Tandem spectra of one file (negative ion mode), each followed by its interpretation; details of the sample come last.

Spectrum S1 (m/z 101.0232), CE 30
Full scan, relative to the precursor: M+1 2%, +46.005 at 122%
73.0282 / 100 (C3H5O2-), 59.0125 / 55 (C2H3O2-), 101.0232 / 50 (C4H5O3- precursor), 71.0125 / 12 (C3H3O2-)
Composition C4H5O3-; not identified further. Estimated probability 0.91. Retention time: 543 s.

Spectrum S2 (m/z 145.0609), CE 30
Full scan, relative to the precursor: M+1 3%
127.0500 / 100 (C5H7N2O2-), 145.0607 / 39 (C5H9N2O3- precursor), 128.0339 / 30 (C5H6NO3-), 99.0080 / 22 (C4H3O3-), 95.0540 / 17, 135.9109 / 17
Composition C5H9N2O3-; not identified further. Estimated probability 0.91. Retention time: 539 s.

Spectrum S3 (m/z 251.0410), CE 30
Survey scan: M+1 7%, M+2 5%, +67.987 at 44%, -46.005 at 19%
59.0125 / 100 (C2H3O2-), 129.0184 / 47 (C5H5O4-), 85.0283 / 41 (C4H5O2-), 147.0291 / 41 (C5H7O5-), 207.0507 / 38 (C7H11O7-), 165.0396 / 31 (C5H9O6-), 75.0076 / 21 (C2H3O3-), 99.0076 / 8 (C4H3O3-), 103.0025 / 7 (C3H3O4-), 101.0232 / 6 (C4H5O3-), 55.0176 / 4, 191.0192 / 4, 57.0334 / 3, 221.8853 / 2, 72.9917 / 2, 164.0558 / 2, 71.0126 / 2
Composition C8H11O9-; not identified further. Estimated probability 0.99. Retention time: 544 s.

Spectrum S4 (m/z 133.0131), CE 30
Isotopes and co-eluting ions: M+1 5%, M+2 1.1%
115.0026 / 100 (C4H3O4-), 71.0126 / 56 (C3H3O2-), 133.0131 / 29 (C4H5O5- precursor), 72.9921 / 11 (C2HO3-), 89.0232 / 8 (C3H5O3-)
Composition C4H5O5-; not identified further. Estimated probability 0.92. Retention time: 538 s.

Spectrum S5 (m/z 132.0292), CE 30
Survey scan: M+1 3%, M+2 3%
88.0392 / 100 (C3H6NO2-), 132.0292 / 33 (C4H6NO4- precursor), 115.0026 / 23 (C4H3O4-), 71.0125 / 14 (C3H3O2-), 114.0185 / 5 (C4H4NO3-)
Composition C4H6NO4-; not identified further. Class: Carboxylic acids and derivatives. Estimated probability 0.92. Retention time: 543 s.

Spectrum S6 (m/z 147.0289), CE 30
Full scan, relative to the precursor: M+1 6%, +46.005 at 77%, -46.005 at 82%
87.0076 / 100 (C3H3O3-), 85.0283 / 69 (C4H5O2-), 147.0288 / 52 (C5H7O5- precursor), 59.0126 / 14 (C2H3O2-), 129.0182 / 12 (C5H5O4-), 75.0074 / 10 (C2H3O3-), 71.0127 / 9 (C3H3O2-), 57.0334 / 8 (C3H5O-), 99.0078 / 8 (C4H3O3-), 103.0391 / 7 (C4H7O3-), 142.0837 / 6
Composition C5H7O5-; not identified further. Estimated probability 1.00. Retention time: 542 s.

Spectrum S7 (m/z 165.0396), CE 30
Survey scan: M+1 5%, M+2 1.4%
165.0397 / 100 (C5H9O6- precursor), 75.0075 / 54 (C2H3O3-), 105.0182 / 50 (C3H5O4-), 87.0075 / 47 (C3H3O3-), 147.0290 / 12 (C5H7O5-), 99.0076 / 11 (C4H3O3-), 129.0182 / 9 (C5H5O4-), 59.0126 / 6 (C2H3O2-), 71.0126 / 4 (C3H3O2-), 101.0234 / 3 (C4H5O3-), 117.0181 / 3 (C4H5O4-), 89.0231 / 2 (C3H5O3-), 85.0281 / 2, 135.0287 / 2, 72.9917 / 2
Composition C5H9O6-; not identified further. Estimated probability 1.00. Retention time: 543 s.

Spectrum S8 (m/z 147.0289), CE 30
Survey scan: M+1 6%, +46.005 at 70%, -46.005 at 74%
87.0075 / 100 (C3H3O3-), 85.0283 / 70 (C4H5O2-), 61.9871 / 61, 147.0292 / 40 (C5H7O5- precursor), 59.0127 / 30 (C2H3O2-), 57.0334 / 27 (C3H5O-), 75.0079 / 9 (C2H3O3-), 103.0389 / 7 (C4H7O3-), 71.0126 / 7 (C3H3O2-), 124.1347 / 6
Composition C5H7O5-; not identified further. Estimated probability 0.92. Retention time: 539 s.

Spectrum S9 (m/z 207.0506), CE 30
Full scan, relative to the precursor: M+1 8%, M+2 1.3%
59.0125 / 100 (C2H3O2-), 135.0289 / 37, 129.0183 / 32 (C5H5O4-), 75.0075 / 29 (C2H3O3-), 147.0290 / 28 (C5H7O5-), 207.0509 / 20 (C7H11O7- precursor), 85.0283 / 16 (C4H5O2-), 99.0076 / 9 (C4H3O3-), 55.0176 / 8, 165.0397 / 8, 117.0183 / 6, 57.0332 / 5 (C3H5O-), 71.0126 / 4 (C3H3O2-), 89.0232 / 3 (C3H5O3-), 73.0281 / 3 (C3H5O2-), 101.0232 / 3 (C4H5O3-), 72.9920 / 3, 87.0075 / 2
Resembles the [M+HCOO]- spectrum of Ribono-1,4-lactone (O=C1OC(CO)C(O)C1O, m/z 193.0354); the precursor differs by +CH2. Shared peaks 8, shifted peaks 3. That gives C6H10O5 ([M+HCOO]-). The scaffold is a hypothesis. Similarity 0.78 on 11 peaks. Retention time: 538 s.

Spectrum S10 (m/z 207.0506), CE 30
135.0289 / 100 (C4H7O5-), 59.0125 / 70 (C2H3O2-), 75.0075 / 35 (C2H3O3-), 129.0183 / 19 (C5H5O4-), 147.0290 / 19 (C5H7O5-), 207.0508 / 11 (C7H11O7- precursor), 85.0283 / 11 (C4H5O2-), 99.0077 / 6 (C4H3O3-), 165.0396 / 6 (C5H9O6-), 89.0232 / 5 (C3H5O3-), 117.0183 / 5 (C4H5O4-), 55.0176 / 5 (C3H3O-), 71.0125 / 4, 57.0334 / 3, 72.9917 / 3, 101.0232 / 2, 73.0281 / 2, 87.0076 / 2
Composition C7H11O7-; not identified further. Estimated probability 1.00. Retention time: 541 s.

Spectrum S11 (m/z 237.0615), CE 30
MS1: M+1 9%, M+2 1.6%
87.0075 / 100 (C3H3O3-), 129.0183 / 21 (C5H5O4-), 237.0619 / 7 (C8H13O8- precursor)
Composition C8H13O8-; not identified further. Possibly formed in the source. Estimated probability 1.00. Retention time: 538 s.

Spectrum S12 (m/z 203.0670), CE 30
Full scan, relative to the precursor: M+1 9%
141.0660 / 100 (C6H9N2O2-), 185.0564 / 55 (C7H9N2O4-), 159.0770 / 11 (C6H11N2O3-), 131.0453 / 9 (C4H7N2O3-), 74.0234 / 7 (C2H4NO2-), 157.0612 / 6 (C6H9N2O3-), 58.0287 / 6 (C2H4NO-), 115.0866 / 6 (C5H11N2O-), 157.0327 / 5, 135.0481 / 5, 203.0673 / 5 (C7H11N2O5- precursor), 113.0344 / 4 (C4H5N2O2-), 123.0551 / 4 (C6H7N2O-), 141.0396 / 3, 59.0127 / 2, 131.0345 / 2
Composition C7H11N2O5-; not identified further. Class: Carboxylic acids and derivatives. Estimated probability 0.99. Retention time: 544 s.

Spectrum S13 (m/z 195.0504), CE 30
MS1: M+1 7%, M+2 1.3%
195.0506 / 100 (C6H11O7- precursor), 75.0075 / 68 (C2H3O3-), 129.0183 / 33 (C5H5O4-), 159.0291 / 15 (C6H7O5-), 59.0125 / 12 (C2H3O2-), 99.0076 / 9 (C4H3O3-), 85.0283 / 8 (C4H5O2-), 87.0075 / 7 (C3H3O3-), 71.0126 / 6 (C3H3O2-), 89.0232 / 6 (C3H5O3-), 177.0398 / 5 (C6H9O6-), 141.0185 / 4 (C6H5O4-), 111.0076 / 4 (C5H3O3-), 57.0332 / 3 (C3H5O-), 101.0235 / 2 (C4H5O3-), 72.9919 / 2 (C2HO3-)
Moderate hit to Gluconic acid, O=C(O)C(O)C(O)C(O)C(O)CO; C6H12O7 as [M-H]-. The formula is firmer than the structure. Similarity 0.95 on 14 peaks. Retention time: 540 s.

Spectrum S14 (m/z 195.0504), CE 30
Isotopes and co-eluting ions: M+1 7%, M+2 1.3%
195.0505 / 100 (C6H11O7- precursor), 75.0075 / 68 (C2H3O3-), 129.0183 / 33 (C5H5O4-), 159.0290 / 15 (C6H7O5-), 59.0126 / 14 (C2H3O2-), 99.0076 / 10 (C4H3O3-), 85.0283 / 8 (C4H5O2-), 87.0076 / 8 (C3H3O3-), 71.0125 / 7 (C3H3O2-), 177.0395 / 5 (C6H9O6-), 89.0233 / 5 (C3H5O3-), 141.0181 / 3, 111.0078 / 3, 101.0233 / 2, 57.0333 / 2 (C3H5O-), 72.9919 / 2 (C2HO3-)
Level 3: C6H12O7 | [M-H]- | Gluconic acid or isomer | O=C(O)C(O)C(O)C(O)C(O)CO. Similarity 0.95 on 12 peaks. Retention time: 543 s.

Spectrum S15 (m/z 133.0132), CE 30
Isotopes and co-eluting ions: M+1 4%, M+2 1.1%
115.0026 / 100 (C4H3O4-), 71.0126 / 54 (C3H3O2-), 133.0133 / 28 (C4H5O5- precursor), 72.9918 / 14 (C2HO3-), 89.0230 / 6 (C3H5O3-)
Composition C4H5O5-; not identified further. Estimated probability 0.92. Retention time: 542 s.

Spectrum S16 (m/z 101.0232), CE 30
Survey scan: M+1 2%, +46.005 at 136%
73.0283 / 100 (C3H5O2-), 59.0126 / 65 (C2H3O2-), 101.0233 / 56 (C4H5O3- precursor), 71.0128 / 14 (C3H3O2-)
Composition C4H5O3-; not identified further. Estimated probability 0.91. Retention time: 539 s.

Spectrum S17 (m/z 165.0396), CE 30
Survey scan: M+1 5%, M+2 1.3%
165.0397 / 100 (C5H9O6- precursor), 75.0075 / 62 (C2H3O3-), 105.0182 / 39 (C3H5O4-), 87.0075 / 37 (C3H3O3-), 129.0184 / 12 (C5H5O4-), 147.0289 / 12 (C5H7O5-), 99.0076 / 9 (C4H3O3-), 59.0126 / 6 (C2H3O2-), 71.0126 / 4 (C3H3O2-), 101.0231 / 4 (C4H5O3-), 89.0231 / 2, 85.0285 / 2, 117.0182 / 2, 72.9918 / 2, 57.0333 / 1
Composition C5H9O6-; not identified further. Class: Organooxygen compounds. Estimated probability 1.00. Retention time: 539 s.

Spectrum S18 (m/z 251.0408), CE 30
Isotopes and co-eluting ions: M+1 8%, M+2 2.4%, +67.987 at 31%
59.0125 / 100 (C2H3O2-), 129.0182 / 52 (C5H5O4-), 147.0291 / 46 (C5H7O5-), 207.0508 / 41 (C7H11O7-), 165.0394 / 33 (C5H9O6-), 75.0076 / 17 (C2H3O3-), 85.0285 / 14 (C4H5O2-), 99.0077 / 10 (C4H3O3-), 217.0447 / 7, 55.0177 / 6 (C3H3O-), 217.0202 / 5, 57.0332 / 4 (C3H5O-), 101.0231 / 4, 103.0022 / 3, 89.0233 / 3, 117.0179 / 3, 71.0126 / 3
Ion C8H11O9-, likely [M-H]- of C8H12O9; structure open. Estimated probability 0.98. Retention time: 541 s.

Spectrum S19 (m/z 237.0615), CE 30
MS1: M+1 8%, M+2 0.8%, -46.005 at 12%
87.0075 / 100 (C3H3O3-), 129.0183 / 21 (C5H5O4-), 237.0621 / 7 (C8H13O8- precursor), 57.0333 / 2
Composition C8H13O8-; not identified further. Possibly formed in the source. Estimated probability 1.00. Retention time: 542 s.

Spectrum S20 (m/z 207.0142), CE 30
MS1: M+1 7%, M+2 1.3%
135.0289 / 100 (C4H7O5-), 59.0125 / 64 (C2H3O2-), 75.0075 / 32 (C2H3O3-), 129.0183 / 19 (C5H5O4-), 147.0290 / 18, 85.0283 / 9 (C4H5O2-), 99.0077 / 5 (C4H3O3-), 117.0182 / 5 (C4H5O4-), 165.0398 / 4, 89.0233 / 4 (C3H5O3-), 55.0176 / 4, 71.0126 / 4, 57.0333 / 3, 72.9918 / 3, 88.9869 / 2, 73.0282 / 2
Ion C6H7O8-, likely [M-H]- of C6H8O8; structure open. Estimated probability 0.85. Retention time: 542 s.
Chance of each structure for C6H8O8 [M-H]-: 3,4-dihydroxy-2-oxalooxybutanoic acid, O=C(O)C(=O)OC(C(=O)O)C(O)CO (0.29); other (0.71)

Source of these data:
Organism or sample type: Arabidopsis thaliana
Instrument: Thermo Q Exactive HF hybrid Orbitrap
Preparation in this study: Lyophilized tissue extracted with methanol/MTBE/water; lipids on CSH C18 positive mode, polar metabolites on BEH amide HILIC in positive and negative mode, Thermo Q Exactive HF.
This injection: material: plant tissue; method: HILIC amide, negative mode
Project: Arabidopsis Nit1 knockout metabolomics
